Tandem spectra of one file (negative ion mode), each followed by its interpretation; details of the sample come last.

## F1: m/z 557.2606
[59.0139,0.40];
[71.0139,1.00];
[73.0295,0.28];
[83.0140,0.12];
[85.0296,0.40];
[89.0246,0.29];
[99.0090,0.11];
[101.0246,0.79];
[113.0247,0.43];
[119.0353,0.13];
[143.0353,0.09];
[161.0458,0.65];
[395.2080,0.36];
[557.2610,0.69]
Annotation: Formula C27H42O12 ([M-H]-), rings plus double bonds: 7. No structure assigned. CE 27.5.
Assigned peaks: m/z 59.0139 C2H3O2-; m/z 71.0139 C3H3O2-; m/z 73.0295 C3H5O2-; m/z 83.0140 C4H3O2-; m/z 85.0296 C4H5O2-; m/z 89.0246 C3H5O3-; m/z 99.0090 C4H3O3-; m/z 101.0246 C4H5O3-; m/z 113.0247 C5H5O3-; m/z 119.0353 C4H7O4-; m/z 143.0353 C6H7O4-; m/z 161.0458 C6H9O5-; m/z 395.2080 C21H31O7- loss of C6H10O5; m/z 557.2610 precursor

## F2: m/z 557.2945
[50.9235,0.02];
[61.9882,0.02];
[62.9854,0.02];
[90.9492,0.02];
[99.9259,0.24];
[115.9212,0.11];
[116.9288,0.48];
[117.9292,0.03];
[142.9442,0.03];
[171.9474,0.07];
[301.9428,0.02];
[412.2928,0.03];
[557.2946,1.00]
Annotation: No annotation. CE 27.5.

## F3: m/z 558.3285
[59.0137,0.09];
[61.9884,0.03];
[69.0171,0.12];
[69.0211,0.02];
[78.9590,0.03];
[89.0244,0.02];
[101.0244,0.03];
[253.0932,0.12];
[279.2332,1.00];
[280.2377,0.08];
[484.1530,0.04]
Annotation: Unassigned. CE 27.5.

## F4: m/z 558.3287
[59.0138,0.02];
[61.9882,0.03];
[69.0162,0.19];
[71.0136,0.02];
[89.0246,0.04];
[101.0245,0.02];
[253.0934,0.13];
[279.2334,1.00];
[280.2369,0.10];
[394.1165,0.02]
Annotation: Unassigned. CE 27.5.

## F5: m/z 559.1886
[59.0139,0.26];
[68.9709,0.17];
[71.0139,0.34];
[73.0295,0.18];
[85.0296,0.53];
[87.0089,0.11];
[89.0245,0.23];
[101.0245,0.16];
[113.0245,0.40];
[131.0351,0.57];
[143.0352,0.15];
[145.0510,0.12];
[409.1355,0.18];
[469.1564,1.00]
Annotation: The ion is C21H35O17-. Class: Organooxygen compounds. CE 27.5.
Assigned peaks: m/z 59.0139 C2H3O2-; m/z 71.0139 C3H3O2-; m/z 73.0295 C3H5O2-; m/z 85.0296 C4H5O2-; m/z 87.0089 C3H3O3-; m/z 89.0245 C3H5O3-; m/z 101.0245 C4H5O3-; m/z 113.0245 C5H5O3-; m/z 131.0351 C5H7O4-; m/z 143.0352 C6H7O4-; m/z 145.0510 C6H9O4-; m/z 409.1355 C16H25O12- loss of C5H10O5; m/z 469.1564 C18H29O14- loss of C3H6O3

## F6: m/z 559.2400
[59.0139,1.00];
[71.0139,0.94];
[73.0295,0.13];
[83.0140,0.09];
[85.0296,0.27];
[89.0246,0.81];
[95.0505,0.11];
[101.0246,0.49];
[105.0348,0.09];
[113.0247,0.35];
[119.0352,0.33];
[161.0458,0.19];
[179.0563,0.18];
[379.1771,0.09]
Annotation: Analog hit: a known compound | C=C(C(=O)OC)C1CCC2(C)C(OC3OC(CO)C(O)C(O)C3O)CC(=O)C(C)C2C1O | [M+HCOO]- | delta +56.0262 | +C3H4O. Likely C25H38O11, observed as [M+HCOO]-. The link is tentative. CE 27.5.
Assigned peaks: m/z 59.0139 C2H3O2-; m/z 71.0139 C3H3O2-; m/z 85.0296 C4H5O2-; m/z 89.0246 C3H5O3-; m/z 101.0246 C4H5O3-; m/z 113.0247 C5H5O3-; m/z 119.0352 C4H7O4-; m/z 161.0458 C6H9O5-; m/z 179.0563 C6H11O6-

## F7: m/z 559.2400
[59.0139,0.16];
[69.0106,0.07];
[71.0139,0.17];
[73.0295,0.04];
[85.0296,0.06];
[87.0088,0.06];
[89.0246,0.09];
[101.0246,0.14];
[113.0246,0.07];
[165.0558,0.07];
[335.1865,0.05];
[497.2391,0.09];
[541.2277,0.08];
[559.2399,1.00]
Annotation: The ion is C26H39O13-. CE 27.5.
Assigned peaks: m/z 59.0139 C2H3O2-; m/z 71.0139 C3H3O2-; m/z 73.0295 C3H5O2-; m/z 85.0296 C4H5O2-; m/z 87.0088 C3H3O3-; m/z 89.0246 C3H5O3-; m/z 101.0246 C4H5O3-; m/z 113.0246 C5H5O3-; m/z 165.0558 C9H9O3-; m/z 335.1865 C19H27O5-; m/z 497.2391 C25H37O10- loss of CH2O3; m/z 559.2399 precursor

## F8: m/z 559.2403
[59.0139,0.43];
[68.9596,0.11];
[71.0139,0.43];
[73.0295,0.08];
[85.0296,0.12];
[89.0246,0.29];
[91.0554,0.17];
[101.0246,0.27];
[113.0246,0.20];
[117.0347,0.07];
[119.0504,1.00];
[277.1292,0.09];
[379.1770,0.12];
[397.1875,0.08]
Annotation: Best ion formula, uncertain: C26H39O13-. CE 27.5.
Assigned peaks: m/z 59.0139 C2H3O2-; m/z 71.0139 C3H3O2-; m/z 73.0295 C3H5O2-; m/z 85.0296 C4H5O2-; m/z 89.0246 C3H5O3-; m/z 91.0554 C7H7-; m/z 101.0246 C4H5O3-; m/z 113.0246 C5H5O3-; m/z 117.0347 C8H5O-; m/z 119.0504 C8H7O-; m/z 277.1292 C12H21O7-; m/z 379.1770 C20H27O7- loss of C6H12O6; m/z 397.1875 C20H29O8- loss of C6H10O5

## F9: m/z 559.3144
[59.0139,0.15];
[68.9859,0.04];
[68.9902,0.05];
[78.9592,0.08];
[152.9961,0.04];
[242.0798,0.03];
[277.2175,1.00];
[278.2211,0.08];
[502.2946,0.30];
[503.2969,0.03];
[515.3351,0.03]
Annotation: Unknown. CE 27.5.

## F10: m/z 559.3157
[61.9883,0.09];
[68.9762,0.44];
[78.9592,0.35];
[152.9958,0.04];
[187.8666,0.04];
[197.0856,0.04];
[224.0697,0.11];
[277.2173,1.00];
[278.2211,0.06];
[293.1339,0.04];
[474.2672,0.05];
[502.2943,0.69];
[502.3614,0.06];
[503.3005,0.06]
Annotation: Unknown. CE 27.5.

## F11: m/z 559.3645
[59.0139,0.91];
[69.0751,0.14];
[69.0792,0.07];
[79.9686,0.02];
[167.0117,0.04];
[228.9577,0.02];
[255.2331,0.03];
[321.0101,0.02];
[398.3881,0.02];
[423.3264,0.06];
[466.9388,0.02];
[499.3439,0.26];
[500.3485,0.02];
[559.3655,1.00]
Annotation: The ion is C33H51O7-. CE 27.5.
Assigned peaks: m/z 59.0139 C2H3O2-; m/z 499.3439 C31H47O5- loss of C2H4O2; m/z 559.3655 precursor

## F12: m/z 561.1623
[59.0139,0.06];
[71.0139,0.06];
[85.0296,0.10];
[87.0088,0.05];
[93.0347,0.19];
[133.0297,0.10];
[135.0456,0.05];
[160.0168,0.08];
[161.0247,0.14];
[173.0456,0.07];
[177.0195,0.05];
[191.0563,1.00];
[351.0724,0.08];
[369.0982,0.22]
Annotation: The ion is C27H29O13-. CE 27.5.
Assigned peaks: m/z 59.0139 C2H3O2-; m/z 71.0139 C3H3O2-; m/z 85.0296 C4H5O2-; m/z 87.0088 C3H3O3-; m/z 93.0347 C6H5O-; m/z 133.0297 C8H5O2-; m/z 135.0456 C8H7O2-; m/z 161.0247 C9H5O3-; m/z 173.0456 C7H9O5-; m/z 177.0195 C9H5O4-; m/z 191.0563 C7H11O6-; m/z 351.0724 C16H15O9-; m/z 369.0982 C20H17O7- loss of C7H12O6

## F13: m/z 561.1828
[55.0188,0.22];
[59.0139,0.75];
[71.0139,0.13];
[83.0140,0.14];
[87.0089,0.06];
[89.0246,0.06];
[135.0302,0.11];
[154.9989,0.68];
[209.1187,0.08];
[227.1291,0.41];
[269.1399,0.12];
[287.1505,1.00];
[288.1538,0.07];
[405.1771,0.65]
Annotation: Best ion formula, uncertain: C24H33O15-. CE 27.5.
Assigned peaks: m/z 55.0188 C3H3O-; m/z 59.0139 C2H3O2-; m/z 71.0139 C3H3O2-; m/z 83.0140 C4H3O2-; m/z 87.0089 C3H3O3-; m/z 89.0246 C3H5O3-; m/z 135.0302 C4H7O5-; m/z 209.1187 C12H17O3-; m/z 227.1291 C12H19O4-; m/z 269.1399 C14H21O5-; m/z 287.1505 C14H23O6-; m/z 405.1771 C18H29O10- loss of C6H4O5

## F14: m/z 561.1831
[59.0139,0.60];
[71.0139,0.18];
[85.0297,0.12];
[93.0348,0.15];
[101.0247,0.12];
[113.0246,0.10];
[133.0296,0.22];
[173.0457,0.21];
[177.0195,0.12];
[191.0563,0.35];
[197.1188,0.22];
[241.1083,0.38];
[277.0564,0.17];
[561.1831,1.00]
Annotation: The ion is C24H33O15-. CE 27.5.
Assigned peaks: m/z 59.0139 C2H3O2-; m/z 71.0139 C3H3O2-; m/z 85.0297 C4H5O2-; m/z 93.0348 C6H5O-; m/z 101.0247 C4H5O3-; m/z 113.0246 C5H5O3-; m/z 133.0296 C8H5O2-; m/z 173.0457 C7H9O5-; m/z 177.0195 C9H5O4-; m/z 191.0563 C7H11O6-; m/z 197.1188 C11H17O3-; m/z 241.1083 C12H17O5-; m/z 277.0564 C10H13O9-; m/z 561.1831 precursor

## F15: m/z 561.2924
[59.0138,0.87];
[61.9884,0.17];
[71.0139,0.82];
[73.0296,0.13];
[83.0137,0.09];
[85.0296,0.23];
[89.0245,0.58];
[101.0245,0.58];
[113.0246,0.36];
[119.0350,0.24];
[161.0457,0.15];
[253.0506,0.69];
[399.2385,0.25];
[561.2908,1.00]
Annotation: The ion is C27H45O12-. CE 27.5.
Assigned peaks: m/z 59.0138 C2H3O2-; m/z 71.0139 C3H3O2-; m/z 73.0296 C3H5O2-; m/z 83.0137 C4H3O2-; m/z 85.0296 C4H5O2-; m/z 89.0245 C3H5O3-; m/z 101.0245 C4H5O3-; m/z 113.0246 C5H5O3-; m/z 119.0350 C4H7O4-; m/z 161.0457 C6H9O5-; m/z 253.0506 C15H9O4-; m/z 561.2908 precursor

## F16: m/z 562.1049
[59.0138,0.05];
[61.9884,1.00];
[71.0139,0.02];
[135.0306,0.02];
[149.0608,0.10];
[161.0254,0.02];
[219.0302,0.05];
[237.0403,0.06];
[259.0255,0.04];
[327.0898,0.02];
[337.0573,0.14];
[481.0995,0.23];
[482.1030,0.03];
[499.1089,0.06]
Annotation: No confident match or formula. CE 27.5.

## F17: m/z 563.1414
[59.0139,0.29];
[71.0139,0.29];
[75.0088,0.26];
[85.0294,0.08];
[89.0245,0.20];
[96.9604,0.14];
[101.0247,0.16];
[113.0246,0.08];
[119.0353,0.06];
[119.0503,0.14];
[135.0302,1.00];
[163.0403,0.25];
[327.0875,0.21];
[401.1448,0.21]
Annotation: C26H27O14- fits the precursor and fragments; [M-H]- of C26H28O14. Structure not assigned. CE 27.5.
Assigned peaks: m/z 59.0139 C2H3O2-; m/z 71.0139 C3H3O2-; m/z 75.0088 C2H3O3-; m/z 85.0294 C4H5O2-; m/z 89.0245 C3H5O3-; m/z 101.0247 C4H5O3-; m/z 113.0246 C5H5O3-; m/z 119.0353 C4H7O4-; m/z 119.0503 C8H7O-; m/z 135.0302 C4H7O5-; m/z 163.0403 C9H7O3-; m/z 327.0875 C18H15O6-

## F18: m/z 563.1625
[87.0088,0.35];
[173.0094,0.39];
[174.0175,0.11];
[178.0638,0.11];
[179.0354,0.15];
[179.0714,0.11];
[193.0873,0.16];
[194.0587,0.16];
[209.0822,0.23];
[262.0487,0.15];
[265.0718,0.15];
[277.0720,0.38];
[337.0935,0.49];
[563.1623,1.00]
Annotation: Best ion formula, uncertain: C23H31O16-. CE 27.5.
Assigned peaks: m/z 87.0088 C3H3O3-; m/z 173.0094 C6H5O6-; m/z 174.0175 C6H6O6-•; m/z 178.0638 C10H10O3-•; m/z 179.0354 C9H7O4-; m/z 179.0714 C10H11O3-; m/z 193.0873 C11H13O3-; m/z 194.0587 C10H10O4-•; m/z 209.0822 C11H13O4-; m/z 262.0487 C13H10O6-•; m/z 265.0718 C13H13O6-; m/z 277.0720 C14H13O6-; m/z 337.0935 C16H17O8-; m/z 563.1623 precursor

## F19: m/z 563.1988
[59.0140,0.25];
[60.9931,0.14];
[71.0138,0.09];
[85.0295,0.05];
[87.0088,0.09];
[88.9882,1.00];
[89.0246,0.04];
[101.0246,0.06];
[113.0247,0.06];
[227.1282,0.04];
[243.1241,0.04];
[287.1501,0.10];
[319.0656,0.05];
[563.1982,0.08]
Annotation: Best ion formula, uncertain: C24H35O15-. CE 27.5.
Assigned peaks: m/z 59.0140 C2H3O2-; m/z 60.9931 CHO3-; m/z 71.0138 C3H3O2-; m/z 85.0295 C4H5O2-; m/z 87.0088 C3H3O3-; m/z 88.9882 C2HO4-; m/z 89.0246 C3H5O3-; m/z 101.0246 C4H5O3-; m/z 113.0247 C5H5O3-; m/z 287.1501 C14H23O6-; m/z 563.1982 precursor

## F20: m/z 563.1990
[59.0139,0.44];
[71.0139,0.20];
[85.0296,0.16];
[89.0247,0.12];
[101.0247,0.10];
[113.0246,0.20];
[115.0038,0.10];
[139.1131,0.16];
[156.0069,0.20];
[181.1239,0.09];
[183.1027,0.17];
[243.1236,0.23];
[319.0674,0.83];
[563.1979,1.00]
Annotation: Best ion formula, uncertain: C24H35O15-. CE 27.5.
Assigned peaks: m/z 59.0139 C2H3O2-; m/z 71.0139 C3H3O2-; m/z 85.0296 C4H5O2-; m/z 89.0247 C3H5O3-; m/z 101.0247 C4H5O3-; m/z 113.0246 C5H5O3-; m/z 115.0038 C4H3O4-; m/z 139.1131 C9H15O-; m/z 156.0069 C6H4O5-•; m/z 181.1239 C11H17O2-; m/z 183.1027 C10H15O3-; m/z 243.1236 C12H19O5-; m/z 319.0674 C12H15O10-; m/z 563.1979 precursor

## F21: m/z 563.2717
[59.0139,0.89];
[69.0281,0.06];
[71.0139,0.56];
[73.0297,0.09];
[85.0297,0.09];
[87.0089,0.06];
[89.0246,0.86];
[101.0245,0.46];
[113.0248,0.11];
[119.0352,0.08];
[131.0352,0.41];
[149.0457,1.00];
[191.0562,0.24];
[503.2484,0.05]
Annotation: The ion is C26H43O13-. CE 27.5.
Assigned peaks: m/z 59.0139 C2H3O2-; m/z 71.0139 C3H3O2-; m/z 73.0297 C3H5O2-; m/z 85.0297 C4H5O2-; m/z 87.0089 C3H3O3-; m/z 89.0246 C3H5O3-; m/z 101.0245 C4H5O3-; m/z 113.0248 C5H5O3-; m/z 119.0352 C4H7O4-; m/z 131.0352 C5H7O4-; m/z 149.0457 C5H9O5-; m/z 191.0562 C7H11O6-

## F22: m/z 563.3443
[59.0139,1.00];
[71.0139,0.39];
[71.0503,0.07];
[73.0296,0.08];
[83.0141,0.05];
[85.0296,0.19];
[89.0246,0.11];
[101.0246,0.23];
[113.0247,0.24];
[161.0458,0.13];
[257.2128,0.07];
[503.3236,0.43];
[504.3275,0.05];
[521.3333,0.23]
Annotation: The ion is C28H51O11-. CE 27.5.
Assigned peaks: m/z 59.0139 C2H3O2-; m/z 71.0139 C3H3O2-; m/z 71.0503 C4H7O-; m/z 73.0296 C3H5O2-; m/z 83.0141 C4H3O2-; m/z 85.0296 C4H5O2-; m/z 89.0246 C3H5O3-; m/z 101.0246 C4H5O3-; m/z 113.0247 C5H5O3-; m/z 161.0458 C6H9O5-; m/z 257.2128 C15H29O3-; m/z 503.3236 C26H47O9- loss of C2H4O2; m/z 521.3333 C26H49O10- loss of C2H2O

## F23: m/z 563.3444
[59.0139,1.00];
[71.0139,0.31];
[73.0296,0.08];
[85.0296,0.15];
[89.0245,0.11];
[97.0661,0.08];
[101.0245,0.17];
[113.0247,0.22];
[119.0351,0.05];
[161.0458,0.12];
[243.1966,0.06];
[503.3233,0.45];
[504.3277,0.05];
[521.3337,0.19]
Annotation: The ion is C28H51O11-. CE 27.5.
Assigned peaks: m/z 59.0139 C2H3O2-; m/z 71.0139 C3H3O2-; m/z 73.0296 C3H5O2-; m/z 85.0296 C4H5O2-; m/z 89.0245 C3H5O3-; m/z 97.0661 C6H9O-; m/z 101.0245 C4H5O3-; m/z 113.0247 C5H5O3-; m/z 119.0351 C4H7O4-; m/z 161.0458 C6H9O5-; m/z 243.1966 C14H27O3-; m/z 503.3233 C26H47O9- loss of C2H4O2; m/z 521.3337 C26H49O10- loss of C2H2O

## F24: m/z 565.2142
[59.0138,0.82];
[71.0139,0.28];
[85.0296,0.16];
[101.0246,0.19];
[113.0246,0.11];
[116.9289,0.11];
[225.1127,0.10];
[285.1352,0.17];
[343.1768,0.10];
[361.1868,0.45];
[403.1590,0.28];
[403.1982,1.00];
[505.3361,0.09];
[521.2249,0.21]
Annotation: The ion is C24H37O15-. CE 27.5.
Assigned peaks: m/z 59.0138 C2H3O2-; m/z 71.0139 C3H3O2-; m/z 85.0296 C4H5O2-; m/z 101.0246 C4H5O3-; m/z 113.0246 C5H5O3-; m/z 285.1352 C14H21O6-; m/z 343.1768 C17H27O7-; m/z 361.1868 C17H29O8-; m/z 403.1982 C19H31O9- loss of C5H6O6; m/z 521.2249 C23H37O13- loss of CO2

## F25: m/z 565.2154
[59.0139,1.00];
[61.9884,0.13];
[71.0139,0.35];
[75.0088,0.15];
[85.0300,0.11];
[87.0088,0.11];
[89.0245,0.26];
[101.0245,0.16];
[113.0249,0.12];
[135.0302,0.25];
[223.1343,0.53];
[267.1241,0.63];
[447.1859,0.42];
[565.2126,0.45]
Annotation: The ion is C24H37O15-. CE 27.5.
Assigned peaks: m/z 59.0139 C2H3O2-; m/z 71.0139 C3H3O2-; m/z 75.0088 C2H3O3-; m/z 85.0300 C4H5O2-; m/z 87.0088 C3H3O3-; m/z 89.0245 C3H5O3-; m/z 101.0245 C4H5O3-; m/z 113.0249 C5H5O3-; m/z 135.0302 C4H7O5-; m/z 223.1343 C13H19O3-; m/z 267.1241 C14H19O5-; m/z 565.2126 precursor

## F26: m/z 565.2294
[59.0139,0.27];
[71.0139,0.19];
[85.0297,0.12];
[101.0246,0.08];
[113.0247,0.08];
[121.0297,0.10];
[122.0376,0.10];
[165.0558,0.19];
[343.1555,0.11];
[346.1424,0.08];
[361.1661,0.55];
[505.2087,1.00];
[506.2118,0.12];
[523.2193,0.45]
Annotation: The ion is C28H37O12-. CE 27.5.
Assigned peaks: m/z 59.0139 C2H3O2-; m/z 71.0139 C3H3O2-; m/z 85.0297 C4H5O2-; m/z 101.0246 C4H5O3-; m/z 113.0247 C5H5O3-; m/z 121.0297 C7H5O2-; m/z 165.0558 C9H9O3-; m/z 343.1555 C20H23O5-; m/z 361.1661 C20H25O6-; m/z 505.2087 C26H33O10- loss of C2H4O2; m/z 523.2193 C26H35O11- loss of C2H2O

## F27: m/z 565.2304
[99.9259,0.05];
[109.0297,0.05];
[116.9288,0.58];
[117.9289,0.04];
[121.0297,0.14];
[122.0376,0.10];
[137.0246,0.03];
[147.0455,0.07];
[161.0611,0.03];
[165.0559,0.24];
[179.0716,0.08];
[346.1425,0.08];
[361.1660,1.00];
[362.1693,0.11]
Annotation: Likely formula C28H38O12 ([M-H]-, ion C28H37O12-). Class: Lignan glycosides. CE 27.5.
Assigned peaks: m/z 109.0297 C6H5O2-; m/z 121.0297 C7H5O2-; m/z 122.0376 C7H6O2-•; m/z 147.0455 C9H7O2-; m/z 165.0559 C9H9O3-; m/z 179.0716 C10H11O3-; m/z 361.1660 C20H25O6-

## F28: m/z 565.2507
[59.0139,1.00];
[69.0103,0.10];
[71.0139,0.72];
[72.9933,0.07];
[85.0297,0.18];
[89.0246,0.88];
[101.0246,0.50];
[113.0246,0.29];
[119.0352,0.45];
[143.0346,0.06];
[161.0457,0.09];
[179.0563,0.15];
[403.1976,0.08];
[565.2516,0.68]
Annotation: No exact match. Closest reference: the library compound, CC12CCC(C(OC3OC(COC4OCC(O)(CO)C4O)C(O)C(O)C3O)C1)C(C)(C)O2 ([M+HCOO]- 509.2240), shifted by +56.0262 (+C3H4O). Ion C25H41O14-, neutral C24H40O12. Treat the relationship as a lead only. CE 27.5.
Assigned peaks: m/z 59.0139 C2H3O2-; m/z 71.0139 C3H3O2-; m/z 72.9933 C2HO3-; m/z 85.0297 C4H5O2-; m/z 89.0246 C3H5O3-; m/z 101.0246 C4H5O3-; m/z 113.0246 C5H5O3-; m/z 119.0352 C4H7O4-; m/z 143.0346 C6H7O4-; m/z 161.0457 C6H9O5-; m/z 565.2516 precursor

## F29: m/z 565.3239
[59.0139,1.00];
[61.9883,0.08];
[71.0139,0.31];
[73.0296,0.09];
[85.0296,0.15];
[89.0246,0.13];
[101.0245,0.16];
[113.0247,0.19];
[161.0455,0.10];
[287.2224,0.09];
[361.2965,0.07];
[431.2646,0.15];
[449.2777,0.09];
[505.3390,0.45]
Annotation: Likely formula C27H50O12 ([M-H]-, ion C27H49O12-). CE 27.5.
Assigned peaks: m/z 59.0139 C2H3O2-; m/z 71.0139 C3H3O2-; m/z 73.0296 C3H5O2-; m/z 85.0296 C4H5O2-; m/z 89.0246 C3H5O3-; m/z 101.0245 C4H5O3-; m/z 113.0247 C5H5O3-; m/z 161.0455 C6H9O5-; m/z 361.2965 C20H41O5-; m/z 449.2777 C22H41O9- loss of C5H8O3

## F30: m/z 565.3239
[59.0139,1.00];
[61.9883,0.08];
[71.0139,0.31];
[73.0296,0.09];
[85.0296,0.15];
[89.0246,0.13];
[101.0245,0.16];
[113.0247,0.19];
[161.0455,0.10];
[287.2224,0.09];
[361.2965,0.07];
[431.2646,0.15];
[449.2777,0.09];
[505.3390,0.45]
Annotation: Likely formula C27H50O12 ([M-H]-, ion C27H49O12-). CE 27.5.
Assigned peaks: m/z 59.0139 C2H3O2-; m/z 71.0139 C3H3O2-; m/z 73.0296 C3H5O2-; m/z 85.0296 C4H5O2-; m/z 89.0246 C3H5O3-; m/z 101.0245 C4H5O3-; m/z 113.0247 C5H5O3-; m/z 161.0455 C6H9O5-; m/z 361.2965 C20H41O5-; m/z 449.2777 C22H41O9- loss of C5H8O3

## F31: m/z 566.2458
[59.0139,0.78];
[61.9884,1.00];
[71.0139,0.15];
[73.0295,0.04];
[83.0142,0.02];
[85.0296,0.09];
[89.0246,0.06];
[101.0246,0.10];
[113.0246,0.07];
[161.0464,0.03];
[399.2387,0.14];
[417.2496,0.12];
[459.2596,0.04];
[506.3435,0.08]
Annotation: Best ion formula, uncertain: C24H40NO14-. CE 27.5.
Assigned peaks: m/z 59.0139 C2H3O2-; m/z 71.0139 C3H3O2-; m/z 73.0295 C3H5O2-; m/z 85.0296 C4H5O2-; m/z 89.0246 C3H5O3-; m/z 101.0246 C4H5O3-; m/z 113.0246 C5H5O3-; m/z 399.2387 C21H35O7- loss of C3H5NO7; m/z 417.2496 C21H37O8- loss of C3H3NO6

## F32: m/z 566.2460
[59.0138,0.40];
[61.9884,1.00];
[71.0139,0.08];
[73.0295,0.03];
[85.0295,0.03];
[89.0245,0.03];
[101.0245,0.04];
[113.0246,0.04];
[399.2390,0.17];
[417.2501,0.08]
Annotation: Best ion formula, uncertain: C24H40NO14-. CE 27.5.
Assigned peaks: m/z 59.0138 C2H3O2-; m/z 71.0139 C3H3O2-; m/z 399.2390 C21H35O7- loss of C3H5NO7; m/z 417.2501 C21H37O8- loss of C3H3NO6

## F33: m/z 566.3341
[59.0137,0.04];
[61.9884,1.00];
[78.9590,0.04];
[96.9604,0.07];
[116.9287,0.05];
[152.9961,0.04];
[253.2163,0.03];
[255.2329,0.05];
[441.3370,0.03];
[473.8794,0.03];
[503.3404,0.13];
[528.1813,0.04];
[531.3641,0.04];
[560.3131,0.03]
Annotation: No confident match or formula. CE 27.5.

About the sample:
Study organism: Platycodon grandiflorus
MS platform: Q Exactive
Dataset: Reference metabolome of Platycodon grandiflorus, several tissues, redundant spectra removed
